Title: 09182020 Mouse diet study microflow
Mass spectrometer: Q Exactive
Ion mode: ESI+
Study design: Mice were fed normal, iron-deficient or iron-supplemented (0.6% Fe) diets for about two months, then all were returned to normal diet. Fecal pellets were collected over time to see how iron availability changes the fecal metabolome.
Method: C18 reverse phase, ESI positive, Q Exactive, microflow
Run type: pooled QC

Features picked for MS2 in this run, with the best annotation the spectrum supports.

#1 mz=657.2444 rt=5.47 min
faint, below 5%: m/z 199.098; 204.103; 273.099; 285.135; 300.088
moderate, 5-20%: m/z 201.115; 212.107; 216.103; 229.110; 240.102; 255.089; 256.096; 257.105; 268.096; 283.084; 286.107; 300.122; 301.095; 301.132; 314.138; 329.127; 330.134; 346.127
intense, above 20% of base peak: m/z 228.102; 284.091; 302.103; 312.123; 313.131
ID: No annotation.

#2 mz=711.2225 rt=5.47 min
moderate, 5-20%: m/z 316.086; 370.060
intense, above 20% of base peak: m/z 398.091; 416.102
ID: No annotation.

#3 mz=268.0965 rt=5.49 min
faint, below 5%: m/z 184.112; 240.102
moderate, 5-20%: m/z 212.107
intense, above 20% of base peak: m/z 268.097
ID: Composition C16H14NO3+; not identified further. Class: Coumarins and derivatives.
Assigned peaks: 268.097: C16H14NO3+ (precursor); 240.102: C15H14NO2+ loss of CO; 212.107: C14H14NO+ loss of C2O2; 184.112: C13H14N+ loss of C3O3
Chance of each structure: 0.30 Coumarin 343, O=C(O)c1cc2cc3c4c(c2oc1=O)CCCN4CCC3 as [M+H-H2O]+; 0.04 Cc1cc(=O)oc2c1c(=O)n1c3c(cccc23)CCC1 as [M+H]+; 0.66 something else

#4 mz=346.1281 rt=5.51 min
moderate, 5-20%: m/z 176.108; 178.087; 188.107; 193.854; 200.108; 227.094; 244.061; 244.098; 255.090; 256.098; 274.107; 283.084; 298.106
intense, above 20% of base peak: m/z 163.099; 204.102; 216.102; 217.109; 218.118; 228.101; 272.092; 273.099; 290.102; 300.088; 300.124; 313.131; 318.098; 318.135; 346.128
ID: Composition C18H20NO6+; not identified further.
Assigned peaks: 346.128: C18H20NO6+ (precursor); 318.135: C17H20NO5+ loss of CO; 318.098: C16H16NO6+ loss of C2H4; 300.124: C17H18NO4+ loss of CH2O2; 300.088: C16H14NO5+ loss of C2H6O; 290.102: C15H16NO5+ loss of C3H4O; 274.107: C15H16NO4+ loss of C3H4O2; 272.092: C15H14NO4+ loss of C3H6O2; 256.098: C15H14NO3+ loss of C3H6O3; 244.061: C13H10NO4+; 228.101: C14H14NO2+; 218.118: C13H16NO2+; 216.102: C13H14NO2+; 204.102: C12H14NO2+; 200.108: C13H14NO+; 188.107: C12H14NO+; 178.087: C10H12NO2+; 176.108: C11H14NO+; 163.099: C10H13NO+•

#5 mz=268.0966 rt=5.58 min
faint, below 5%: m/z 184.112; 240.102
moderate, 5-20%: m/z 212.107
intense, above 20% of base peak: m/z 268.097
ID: Composition C16H14NO3+; not identified further. Class: Coumarins and derivatives.
Assigned peaks: 268.097: C16H14NO3+ (precursor); 240.102: C15H14NO2+ loss of CO; 212.107: C14H14NO+ loss of C2O2; 184.112: C13H14N+ loss of C3O3
Chance of each structure: 0.30 Coumarin 343, O=C(O)c1cc2cc3c4c(c2oc1=O)CCCN4CCC3 as [M+H-H2O]+; 0.04 Cc1cc(=O)oc2c1c(=O)n1c3c(cccc23)CCC1 as [M+H]+; 0.66 something else
